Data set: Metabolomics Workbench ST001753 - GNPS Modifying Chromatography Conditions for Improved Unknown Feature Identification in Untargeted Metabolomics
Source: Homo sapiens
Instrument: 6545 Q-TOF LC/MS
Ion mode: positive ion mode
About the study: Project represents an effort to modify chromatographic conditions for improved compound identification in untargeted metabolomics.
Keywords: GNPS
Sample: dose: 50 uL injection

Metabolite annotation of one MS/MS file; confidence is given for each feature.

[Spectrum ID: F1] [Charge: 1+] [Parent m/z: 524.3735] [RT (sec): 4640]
m/z 86.097 intensiteit 37
m/z 104.107 intensiteit 156 "C5H14NO+"
m/z 184.073 intensiteit 999 "C5H15NO4P+"
m/z 185.075 intensiteit 22
m/z 506.360 intensiteit 34
m/z 524.370 intensiteit 172 "C26H55NO7P+ (precursor)"
Call: [M+H]+ of LPC 18:0, C26H54NO7P (rule-based lipid annotation).

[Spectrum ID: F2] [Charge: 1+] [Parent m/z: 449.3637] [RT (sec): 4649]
m/z 57.070 intensiteit 209 "C4H9+"
m/z 69.070 intensiteit 121 "C5H9+"
m/z 71.085 intensiteit 169 "C5H11+"
m/z 81.069 intensiteit 129 "C6H9+"
m/z 95.085 intensiteit 163 "C7H11+"
m/z 169.083 intensiteit 214
m/z 175.148 intensiteit 204 "C13H19+"
m/z 263.201 intensiteit 120 "C17H27O2+"
m/z 273.256 intensiteit 118 "C20H33+"
m/z 277.214 intensiteit 120
m/z 301.254 intensiteit 109
m/z 330.163 intensiteit 166
m/z 389.341 intensiteit 579 "C26H45O2+"
m/z 395.328 intensiteit 157
m/z 403.356 intensiteit 499 "C27H47O2+"
m/z 413.341 intensiteit 996 "C28H45O2+"
m/z 431.352 intensiteit 999 "C28H47O3+"
m/z 432.354 intensiteit 122
Call: Ion formula probably C28H49O4+. Estimated probability 0.89.

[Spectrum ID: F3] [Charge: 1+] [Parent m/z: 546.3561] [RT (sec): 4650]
m/z 86.096 intensiteit 105 "C5H12N+"
m/z 104.107 intensiteit 999 "C5H14NO+"
m/z 105.110 intensiteit 27
m/z 146.981 intensiteit 72 "C2H5NaO4P+"
m/z 184.073 intensiteit 25
m/z 341.305 intensiteit 50 "C21H41O3+"
m/z 487.279 intensiteit 914 "C23H45NaO7P+"
m/z 488.282 intensiteit 69
m/z 505.319 intensiteit 60
m/z 546.353 intensiteit 629 "C26H54NNaO7P+ (precursor)"
Call: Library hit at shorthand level: LPC 18:0 | C26H54NO7P | [M+Na]+. Branching and the place of the chain on the backbone are not determined. Belongs to lysophosphatidylcholine.

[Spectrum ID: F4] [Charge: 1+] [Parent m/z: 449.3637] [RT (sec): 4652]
m/z 57.070 intensiteit 293 "C4H9+"
m/z 71.086 intensiteit 121 "C5H11+"
m/z 81.070 intensiteit 158 "C6H9+"
m/z 95.085 intensiteit 225 "C7H11+"
m/z 119.085 intensiteit 129 "C9H11+"
m/z 135.117 intensiteit 139 "C10H15+"
m/z 169.084 intensiteit 290
m/z 175.147 intensiteit 199 "C13H19+"
m/z 263.200 intensiteit 171 "C17H27O2+"
m/z 330.163 intensiteit 258
m/z 371.329 intensiteit 122 "C26H43O+"
m/z 385.345 intensiteit 140 "C27H45O+"
m/z 389.342 intensiteit 623 "C26H45O2+"
m/z 395.332 intensiteit 140 "C28H43O+"
m/z 403.355 intensiteit 472 "C27H47O2+"
m/z 413.341 intensiteit 999 "C28H45O2+"
m/z 431.352 intensiteit 986 "C28H47O3+"
m/z 432.354 intensiteit 152
Call: Ion formula probably C28H49O4+. Estimated probability 0.89.

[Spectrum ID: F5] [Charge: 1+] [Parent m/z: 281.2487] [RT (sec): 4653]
m/z 55.054 intensiteit 656 "C4H7+"
m/z 57.070 intensiteit 361 "C4H9+"
m/z 67.055 intensiteit 304 "C5H7+"
m/z 69.070 intensiteit 999 "C5H9+"
m/z 71.086 intensiteit 172 "C5H11+"
m/z 81.070 intensiteit 544 "C6H9+"
m/z 83.086 intensiteit 637 "C6H11+"
m/z 93.070 intensiteit 168 "C7H9+"
m/z 95.086 intensiteit 470 "C7H11+"
m/z 97.101 intensiteit 601 "C7H13+"
m/z 107.086 intensiteit 206 "C8H11+"
m/z 109.101 intensiteit 318 "C8H13+"
m/z 119.085 intensiteit 172 "C9H11+"
m/z 121.101 intensiteit 169 "C9H13+"
m/z 123.117 intensiteit 143 "C9H15+"
m/z 133.101 intensiteit 195 "C10H13+"
m/z 147.116 intensiteit 142 "C11H15+"
m/z 161.132 intensiteit 160
Call: Composition C18H33O2+; not identified further. Class: Fatty Acyls. Estimated probability 1.00.

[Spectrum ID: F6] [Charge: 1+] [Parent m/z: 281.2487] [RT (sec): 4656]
m/z 43.055 intensiteit 230 "C3H7+"
m/z 55.054 intensiteit 567 "C4H7+"
m/z 57.070 intensiteit 514 "C4H9+"
m/z 67.054 intensiteit 292 "C5H7+"
m/z 69.070 intensiteit 999 "C5H9+"
m/z 71.086 intensiteit 270 "C5H11+"
m/z 81.070 intensiteit 519 "C6H9+"
m/z 83.085 intensiteit 768 "C6H11+"
m/z 93.070 intensiteit 178 "C7H9+"
m/z 95.085 intensiteit 564 "C7H11+"
m/z 97.101 intensiteit 579 "C7H13+"
m/z 105.070 intensiteit 140 "C8H9+"
m/z 107.085 intensiteit 188 "C8H11+"
m/z 109.101 intensiteit 274 "C8H13+"
m/z 119.085 intensiteit 168 "C9H11+"
m/z 121.101 intensiteit 143 "C9H13+"
m/z 133.101 intensiteit 233 "C10H13+"
m/z 147.116 intensiteit 215 "C11H15+"
Call: Composition C18H33O2+; not identified further. Class: Fatty Acyls. Estimated probability 1.00.

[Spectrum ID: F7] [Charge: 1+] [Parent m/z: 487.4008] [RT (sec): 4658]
m/z 57.070 intensiteit 89 "C4H9+"
m/z 69.070 intensiteit 177 "C5H9+"
m/z 71.086 intensiteit 79 "C5H11+"
m/z 81.070 intensiteit 90 "C6H9+"
m/z 83.086 intensiteit 169 "C6H11+"
m/z 95.085 intensiteit 96 "C7H11+"
m/z 97.065 intensiteit 61 "C6H9O+"
m/z 97.101 intensiteit 130 "C7H13+"
m/z 107.085 intensiteit 42 "C8H11+"
m/z 109.101 intensiteit 56 "C8H13+"
m/z 111.116 intensiteit 113 "C8H15+"
m/z 125.132 intensiteit 50 "C9H17+"
m/z 135.116 intensiteit 293 "C10H15+"
m/z 153.127 intensiteit 999 "C10H17O+"
m/z 171.138 intensiteit 683 "C10H19O2+"
m/z 245.226 intensiteit 128 "C18H29+"
m/z 263.237 intensiteit 212 "C18H31O+"
m/z 281.247 intensiteit 225 "C18H33O2+"
Call: Ion C28H55O6+, likely [M+H]+ of C28H54O6; structure open. Class: Fatty Acyls. Estimated probability 0.98.
Candidates for C28H54O6 [M+H]+, with the chance of each: CCCCCCCCC(O)C(CCCCCCCC(=O)O)OC(=O)CC(C)CCCC(C)(C)O: 14%; CCCCCCCCC(OC(=O)CC(C)CCCC(C)(C)O)C(O)CCCCCCCC(=O)O: 8%; other: 78%

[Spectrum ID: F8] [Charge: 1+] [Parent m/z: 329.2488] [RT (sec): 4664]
m/z 67.055 intensiteit 264 "C5H7+"
m/z 81.070 intensiteit 289 "C6H9+"
m/z 91.054 intensiteit 213 "C7H7+"
m/z 93.070 intensiteit 374 "C7H9+"
m/z 95.086 intensiteit 307 "C7H11+"
m/z 107.086 intensiteit 258 "C8H11+"
m/z 109.101 intensiteit 297 "C8H13+"
m/z 119.085 intensiteit 235 "C9H11+"
m/z 121.101 intensiteit 332 "C9H13+"
m/z 131.085 intensiteit 243 "C10H11+"
m/z 133.101 intensiteit 363 "C10H13+"
m/z 135.117 intensiteit 256 "C10H15+"
m/z 145.101 intensiteit 244 "C11H13+"
m/z 147.117 intensiteit 248 "C11H15+"
m/z 149.132 intensiteit 210 "C11H17+"
m/z 161.132 intensiteit 218 "C12H17+"
m/z 175.148 intensiteit 231 "C13H19+"
m/z 329.248 intensiteit 999 "C22H33O2+ (precursor)"
Call: Composition C22H33O2+; not identified further. Class: Fatty Acyls. Estimated probability 1.00.

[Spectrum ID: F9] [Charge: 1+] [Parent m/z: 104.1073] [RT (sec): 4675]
m/z 44.050 intensiteit 277 "C2H6N+"
m/z 45.034 intensiteit 321 "C2H5O+"
m/z 45.058 intensiteit 204
m/z 58.066 intensiteit 525 "C3H8N+"
m/z 59.073 intensiteit 80
m/z 60.081 intensiteit 999 "C3H10N+"
m/z 104.108 intensiteit 131 "C5H14NO+ (precursor)"
Call: Composition C5H14NO+; not identified further. Class: Organonitrogen compounds. Estimated probability 1.00.

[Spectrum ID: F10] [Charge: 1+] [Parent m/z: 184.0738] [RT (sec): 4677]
m/z 45.034 intensiteit 369 "C2H5O+"
m/z 51.941 intensiteit 21
m/z 60.082 intensiteit 321 "C3H10N+"
m/z 71.073 intensiteit 99
m/z 86.097 intensiteit 920 "C5H12N+"
m/z 98.984 intensiteit 265 "H4O4P+"
m/z 125.000 intensiteit 999 "C2H6O4P+"
m/z 166.063 intensiteit 111 "C5H13NO3P+"
m/z 184.073 intensiteit 185 "C5H15NO4P+ (precursor)"
Call: Composition C5H15NO4P+; not identified further. Estimated probability 1.00.

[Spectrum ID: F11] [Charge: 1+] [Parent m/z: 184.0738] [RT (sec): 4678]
m/z 45.034 intensiteit 119 "C2H5O+"
m/z 58.065 intensiteit 49 "C3H8N+"
m/z 60.082 intensiteit 157 "C3H10N+"
m/z 80.972 intensiteit 35
m/z 86.097 intensiteit 739 "C5H12N+"
m/z 98.984 intensiteit 143 "H4O4P+"
m/z 114.939 intensiteit 26
m/z 125.000 intensiteit 999 "C2H6O4P+"
m/z 184.073 intensiteit 82 "C5H15NO4P+ (precursor)"
Call: Composition C5H15NO4P+; not identified further. Estimated probability 1.00.

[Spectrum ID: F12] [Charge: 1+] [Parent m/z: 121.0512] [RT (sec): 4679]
m/z 40.018 intensiteit 12 "C2H2N+"
m/z 42.035 intensiteit 14
m/z 43.029 intensiteit 30
m/z 52.018 intensiteit 92 "C3H2N+"
m/z 53.040 intensiteit 32
m/z 56.935 intensiteit 11
m/z 64.927 intensiteit 21
m/z 67.030 intensiteit 315 "C3H3N2+"
m/z 69.044 intensiteit 14
m/z 75.925 intensiteit 12
m/z 94.040 intensiteit 517 "C4H4N3+"
m/z 104.025 intensiteit 39
m/z 121.051 intensiteit 999 "C5H5N4+ (precursor)"
Call: Putatively Purine (C5H4N4, [M+H]+): c1ncc2nc[nH]c2n1. Compound class: Organoheterocyclic compounds > Imidazopyrimidines.

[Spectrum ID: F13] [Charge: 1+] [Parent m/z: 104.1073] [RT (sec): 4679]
m/z 44.050 intensiteit 110 "C2H6N+"
m/z 45.034 intensiteit 498 "C2H5O+"
m/z 45.058 intensiteit 105
m/z 58.065 intensiteit 203 "C3H8N+ dimethyliminium"
m/z 59.073 intensiteit 153
m/z 60.081 intensiteit 999 "C3H10N+ protonated trimethylamine"
m/z 85.935 intensiteit 68
m/z 104.107 intensiteit 387 "C5H14NO+ (precursor)"
Call: Level 2: Choline | C5H14NO | [M]+ | C[N+](C)(C)CCO Stereochemistry is not determined. Compound class: Organonitrogen compounds.

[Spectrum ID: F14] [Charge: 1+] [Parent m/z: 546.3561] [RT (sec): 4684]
m/z 86.096 intensiteit 103 "C5H12N+"
m/z 104.107 intensiteit 999 "C5H14NO+"
m/z 146.981 intensiteit 54 "C2H5NaO4P+"
m/z 341.305 intensiteit 26 "C21H41O3+"
m/z 487.280 intensiteit 907 "C23H45NaO7P+"
m/z 488.283 intensiteit 62
m/z 546.353 intensiteit 522 "C26H54NNaO7P+ (precursor)"
Call: C26H54NO7P, seen as [M+Na]+: LPC 18:0. Branching and the place of the chain on the backbone are not determined. Belongs to lysophosphatidylcholine.

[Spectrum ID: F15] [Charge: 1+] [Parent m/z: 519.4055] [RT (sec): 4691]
m/z 95.085 intensiteit 698 "C7H11+"
m/z 104.106 intensiteit 283
m/z 109.101 intensiteit 414 "C8H13+"
m/z 111.045 intensiteit 356 "C6H7O2+"
m/z 135.117 intensiteit 309 "C10H15+"
m/z 137.133 intensiteit 309 "C10H17+"
m/z 139.112 intensiteit 415 "C9H15O+"
m/z 184.074 intensiteit 687 "C9H12O4+•"
m/z 223.168 intensiteit 259 "C14H23O2+"
m/z 279.231 intensiteit 444 "C18H31O2+"
m/z 293.248 intensiteit 466 "C19H33O2+"
m/z 389.340 intensiteit 746 "C26H45O2+"
m/z 405.300 intensiteit 247 "C25H41O4+"
m/z 455.390 intensiteit 270
m/z 460.285 intensiteit 314
m/z 465.372 intensiteit 350 "C32H49O2+"
m/z 483.380 intensiteit 541
m/z 501.394 intensiteit 999 "C32H53O4+"
Call: Precursor ion composition C32H55O5+; no structure assigned.

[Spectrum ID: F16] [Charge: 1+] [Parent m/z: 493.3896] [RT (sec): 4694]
m/z 69.069 intensiteit 84 "C5H9+"
m/z 81.070 intensiteit 101 "C6H9+"
m/z 83.086 intensiteit 80 "C6H11+"
m/z 99.080 intensiteit 190 "C6H11O+"
m/z 141.128 intensiteit 97 "C9H17O+"
m/z 163.147 intensiteit 72 "C12H19+"
m/z 199.149 intensiteit 84 "C15H19+"
m/z 329.246 intensiteit 76
m/z 331.264 intensiteit 104
m/z 343.263 intensiteit 426
m/z 359.294 intensiteit 114 "C24H39O2+"
m/z 361.272 intensiteit 134 "C23H37O3+"
m/z 421.346 intensiteit 237 "C30H45O+"
m/z 429.372 intensiteit 261 "C29H49O2+"
m/z 439.356 intensiteit 705 "C30H47O2+"
m/z 457.366 intensiteit 999 "C30H49O3+"
m/z 458.369 intensiteit 145
m/z 475.377 intensiteit 672 "C30H51O4+"
Call: Composition C30H53O5+; not identified further. Class: Fatty Acyls. Estimated probability 0.99.

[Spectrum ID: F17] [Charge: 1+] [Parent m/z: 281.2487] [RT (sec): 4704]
m/z 41.039 intensiteit 126 "C3H5+"
m/z 43.055 intensiteit 475 "C3H7+"
m/z 55.055 intensiteit 561 "C4H7+"
m/z 57.070 intensiteit 999 "C4H9+"
m/z 67.055 intensiteit 257 "C5H7+"
m/z 69.070 intensiteit 573 "C5H9+"
m/z 71.086 intensiteit 725 "C5H11+"
m/z 81.070 intensiteit 649 "C6H9+"
m/z 83.086 intensiteit 535 "C6H11+"
m/z 85.101 intensiteit 186 "C6H13+"
m/z 91.054 intensiteit 114 "C7H7+"
m/z 95.086 intensiteit 584 "C7H11+"
m/z 97.101 intensiteit 364 "C7H13+"
m/z 105.070 intensiteit 143 "C8H9+"
m/z 107.087 intensiteit 132
m/z 109.101 intensiteit 275 "C8H13+"
m/z 119.085 intensiteit 139 "C9H11+"
m/z 123.116 intensiteit 118 "C9H15+"
Call: Composition C18H33O2+; not identified further. Class: Fatty Acyls. Estimated probability 1.00.

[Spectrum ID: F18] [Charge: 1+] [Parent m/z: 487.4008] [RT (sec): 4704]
m/z 57.070 intensiteit 223 "C4H9+"
m/z 69.070 intensiteit 239 "C5H9+"
m/z 71.086 intensiteit 130 "C5H11+"
m/z 81.070 intensiteit 203 "C6H9+"
m/z 83.086 intensiteit 423 "C6H11+"
m/z 95.085 intensiteit 182 "C7H11+"
m/z 97.101 intensiteit 434 "C7H13+"
m/z 109.101 intensiteit 195 "C8H13+"
m/z 111.117 intensiteit 310 "C8H15+"
m/z 135.117 intensiteit 392 "C10H15+"
m/z 153.127 intensiteit 999 "C10H17O+"
m/z 155.107 intensiteit 125 "C9H15O2+"
m/z 165.127 intensiteit 125 "C11H17O+"
m/z 171.138 intensiteit 517 "C10H19O2+"
m/z 179.143 intensiteit 121 "C12H19O+"
m/z 245.226 intensiteit 397 "C18H29+"
m/z 263.236 intensiteit 425 "C18H31O+"
m/z 281.246 intensiteit 431 "C18H33O2+"
Call: Ion C28H55O6+, likely [M+H]+ of C28H54O6; structure open. Class: Fatty Acyls. Estimated probability 0.98.
Candidates for C28H54O6 [M+H]+, with the chance of each: CCCCCCCCC(O)C(CCCCCCCC(=O)O)OC(=O)CC(C)CCCC(C)(C)O: 14%; CCCCCCCCC(OC(=O)CC(C)CCCC(C)(C)O)C(O)CCCCCCCC(=O)O: 8%; other: 78%

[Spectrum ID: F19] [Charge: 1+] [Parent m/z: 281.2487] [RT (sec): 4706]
m/z 43.054 intensiteit 578 "C3H7+"
m/z 55.054 intensiteit 561 "C4H7+"
m/z 57.070 intensiteit 938 "C4H9+"
m/z 67.054 intensiteit 537 "C5H7+"
m/z 69.070 intensiteit 882 "C5H9+"
m/z 71.086 intensiteit 829 "C5H11+"
m/z 81.070 intensiteit 999 "C6H9+"
m/z 83.086 intensiteit 458 "C6H11+"
m/z 85.101 intensiteit 194 "C6H13+"
m/z 93.070 intensiteit 204 "C7H9+"
m/z 95.085 intensiteit 637 "C7H11+"
m/z 97.101 intensiteit 341 "C7H13+"
m/z 107.085 intensiteit 180 "C8H11+"
m/z 109.101 intensiteit 421 "C8H13+"
m/z 112.990 intensiteit 110
m/z 123.116 intensiteit 98 "C9H15+"
m/z 133.100 intensiteit 189 "C10H13+"
m/z 184.072 intensiteit 97
Call: Composition C18H33O2+; not identified further. Class: Fatty Acyls. Estimated probability 1.00.

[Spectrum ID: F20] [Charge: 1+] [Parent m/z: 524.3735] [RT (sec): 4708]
m/z 60.081 intensiteit 27
m/z 86.097 intensiteit 73 "C5H12N+"
m/z 104.107 intensiteit 956 "C5H14NO+"
m/z 184.074 intensiteit 999 "C5H15NO4P+"
m/z 185.076 intensiteit 25
m/z 258.110 intensiteit 26
m/z 341.305 intensiteit 24
m/z 506.360 intensiteit 163 "C26H53NO6P+"
m/z 524.371 intensiteit 859 "C26H55NO7P+ (precursor)"
Call: Lipid: LPC 18:0 (C26H54NO7P, [M+H]+).

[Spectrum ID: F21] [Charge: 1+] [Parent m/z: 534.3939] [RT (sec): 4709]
m/z 60.081 intensiteit 20
m/z 86.096 intensiteit 68 "C5H12N+"
m/z 104.107 intensiteit 999 "C5H14NO+"
m/z 105.110 intensiteit 21
m/z 124.999 intensiteit 22
m/z 184.073 intensiteit 82 "C5H15NO4P+"
m/z 339.250 intensiteit 24
m/z 534.391 intensiteit 674 "C28H57NO6P+ (precursor)"
Call: Composition C28H57NO6P+; not identified further. Class: Glycerophospholipids. Estimated probability 0.99.

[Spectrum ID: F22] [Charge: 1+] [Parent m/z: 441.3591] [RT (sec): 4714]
m/z 57.070 intensiteit 305 "C4H9+"
m/z 69.070 intensiteit 259 "C5H9+"
m/z 81.069 intensiteit 204 "C6H9+"
m/z 83.086 intensiteit 333 "C6H11+"
m/z 95.085 intensiteit 245 "C7H11+"
m/z 97.101 intensiteit 557 "C7H13+"
m/z 109.101 intensiteit 421 "C8H13+"
m/z 123.117 intensiteit 232 "C9H15+"
m/z 133.101 intensiteit 241 "C10H13+"
m/z 155.105 intensiteit 175
m/z 245.225 intensiteit 166
m/z 305.247 intensiteit 380
m/z 323.257 intensiteit 668 "C20H35O3+"
m/z 359.331 intensiteit 215 "C25H43O+"
m/z 377.341 intensiteit 999 "C25H45O2+"
m/z 387.325 intensiteit 896 "C26H43O2+"
m/z 405.334 intensiteit 346
m/z 423.343 intensiteit 166
Call: Ion C26H49O5+, likely [M+H]+ of C26H48O5; structure open. Class: Fatty Acyls. Estimated probability 0.92.

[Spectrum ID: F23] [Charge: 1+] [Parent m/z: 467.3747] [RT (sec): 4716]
m/z 67.054 intensiteit 116 "C5H7+"
m/z 69.069 intensiteit 125 "C5H9+"
m/z 81.070 intensiteit 188 "C6H9+"
m/z 95.085 intensiteit 197 "C7H11+"
m/z 97.102 intensiteit 123 "C7H13+"
m/z 99.080 intensiteit 111 "C6H11O+"
m/z 109.101 intensiteit 120 "C8H13+"
m/z 139.112 intensiteit 121 "C9H15O+"
m/z 161.131 intensiteit 127 "C12H17+"
m/z 279.230 intensiteit 293
m/z 307.261 intensiteit 116
m/z 333.278 intensiteit 136 "C22H37O2+"
m/z 389.342 intensiteit 164 "C26H45O2+"
m/z 395.329 intensiteit 115 "C28H43O+"
m/z 403.357 intensiteit 600 "C27H47O2+"
m/z 413.342 intensiteit 510 "C28H45O2+"
m/z 431.351 intensiteit 999 "C28H47O3+"
m/z 449.362 intensiteit 225 "C28H49O4+"
Call: Composition C28H51O5+; not identified further. Estimated probability 0.98.

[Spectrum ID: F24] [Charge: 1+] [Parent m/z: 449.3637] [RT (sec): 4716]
m/z 57.070 intensiteit 177 "C4H9+"
m/z 69.070 intensiteit 198 "C5H9+"
m/z 95.084 intensiteit 165 "C7H11+"
m/z 125.095 intensiteit 148 "C8H13O+"
m/z 133.101 intensiteit 166 "C10H13+"
m/z 135.116 intensiteit 213 "C10H15+"
m/z 147.116 intensiteit 165 "C11H15+"
m/z 161.133 intensiteit 186 "C12H17+"
m/z 175.147 intensiteit 155 "C13H19+"
m/z 279.232 intensiteit 175 "C18H31O2+"
m/z 319.263 intensiteit 178 "C21H35O2+"
m/z 385.344 intensiteit 197
m/z 389.339 intensiteit 429
m/z 395.331 intensiteit 267 "C28H43O+"
m/z 403.354 intensiteit 560
m/z 413.340 intensiteit 999 "C28H45O2+"
m/z 431.350 intensiteit 937
m/z 449.362 intensiteit 486 "C28H49O4+ (precursor)"
Call: Composition C28H49O4+; not identified further. Estimated probability 0.91.

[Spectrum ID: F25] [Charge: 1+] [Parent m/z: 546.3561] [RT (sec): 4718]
m/z 86.097 intensiteit 87 "C5H12N+"
m/z 104.107 intensiteit 999 "C5H14NO+"
m/z 105.110 intensiteit 29
m/z 146.981 intensiteit 31 "C2H5NaO4P+"
m/z 184.072 intensiteit 66
m/z 341.303 intensiteit 28
m/z 360.250 intensiteit 23
m/z 487.279 intensiteit 885 "C23H45NaO7P+"
m/z 488.282 intensiteit 79
m/z 546.353 intensiteit 470 "C26H54NNaO7P+ (precursor)"
Call: Lipid LPC 18:0 (C26H54NO7P, [M+Na]+), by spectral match. The spectrum gives chain length, not branching or attachment site. Compound class: lysophosphatidylcholine.

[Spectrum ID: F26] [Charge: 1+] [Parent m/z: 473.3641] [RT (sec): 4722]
m/z 67.054 intensiteit 42 "C5H7+"
m/z 69.070 intensiteit 90 "C5H9+"
m/z 81.069 intensiteit 96 "C6H9+"
m/z 83.085 intensiteit 61 "C6H11+"
m/z 95.086 intensiteit 83 "C7H11+"
m/z 105.070 intensiteit 39 "C8H9+"
m/z 109.101 intensiteit 52 "C8H13+"
m/z 123.116 intensiteit 61 "C9H15+"
m/z 133.100 intensiteit 51
m/z 175.147 intensiteit 50 "C13H19+"
m/z 201.163 intensiteit 46 "C15H21+"
m/z 357.277 intensiteit 37 "C24H37O2+"
m/z 413.343 intensiteit 58
m/z 419.327 intensiteit 40
m/z 427.355 intensiteit 43 "C29H47O2+"
m/z 437.340 intensiteit 261 "C30H45O2+"
m/z 455.350 intensiteit 140 "C30H47O3+"
m/z 473.362 intensiteit 999 "C30H49O4+ (precursor)"
Call: Composition C30H49O4+; not identified further. Estimated probability 0.99.

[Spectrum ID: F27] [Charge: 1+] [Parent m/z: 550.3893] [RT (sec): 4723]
m/z 86.096 intensiteit 73 "C5H12N+"
m/z 104.107 intensiteit 999 "C5H14NO+"
m/z 184.073 intensiteit 938 "C5H15NO4P+"
m/z 258.110 intensiteit 28
m/z 532.375 intensiteit 157 "C28H55NO6P+"
m/z 550.386 intensiteit 964 "C28H57NO7P+ (precursor)"
Call: Level 3: LPC 20:1 | C28H56NO7P | [M+H]+. Double-bond position and branching are not determined.

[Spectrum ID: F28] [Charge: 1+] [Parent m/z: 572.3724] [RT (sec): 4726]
m/z 86.096 intensiteit 107 "C5H12N+"
m/z 104.107 intensiteit 999 "C5H14NO+"
m/z 105.111 intensiteit 29
m/z 146.981 intensiteit 50 "C2H5NaO4P+"
m/z 367.320 intensiteit 25
m/z 513.294 intensiteit 765 "C25H47NaO7P+"
m/z 514.297 intensiteit 79
m/z 572.368 intensiteit 681 "C28H56NNaO7P+ (precursor)"
Call: Ion C28H56NNaO7P+, likely [M+Na]+ of C28H56NO7P; structure open. Class: Glycerophospholipids. Estimated probability 0.99.

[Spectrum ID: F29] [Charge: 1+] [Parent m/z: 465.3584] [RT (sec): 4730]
m/z 57.070 intensiteit 256 "C4H9+"
m/z 69.071 intensiteit 195 "C5H9+"
m/z 71.086 intensiteit 414 "C5H11+"
m/z 81.070 intensiteit 201 "C6H9+"
m/z 83.085 intensiteit 202 "C6H11+"
m/z 95.085 intensiteit 256 "C7H11+"
m/z 109.101 intensiteit 314 "C8H13+"
m/z 135.115 intensiteit 224
m/z 149.133 intensiteit 271 "C11H17+"
m/z 155.106 intensiteit 332 "C9H15O2+"
m/z 163.147 intensiteit 286 "C12H19+"
m/z 233.226 intensiteit 999 "C17H29+"
m/z 321.239 intensiteit 198
m/z 387.323 intensiteit 293
m/z 401.340 intensiteit 252 "C27H45O2+"
m/z 411.325 intensiteit 404 "C28H43O2+"
m/z 429.336 intensiteit 455 "C28H45O3+"
m/z 447.347 intensiteit 252 "C28H47O4+"
Call: Ion formula probably C28H49O5+. Estimated probability 0.89.
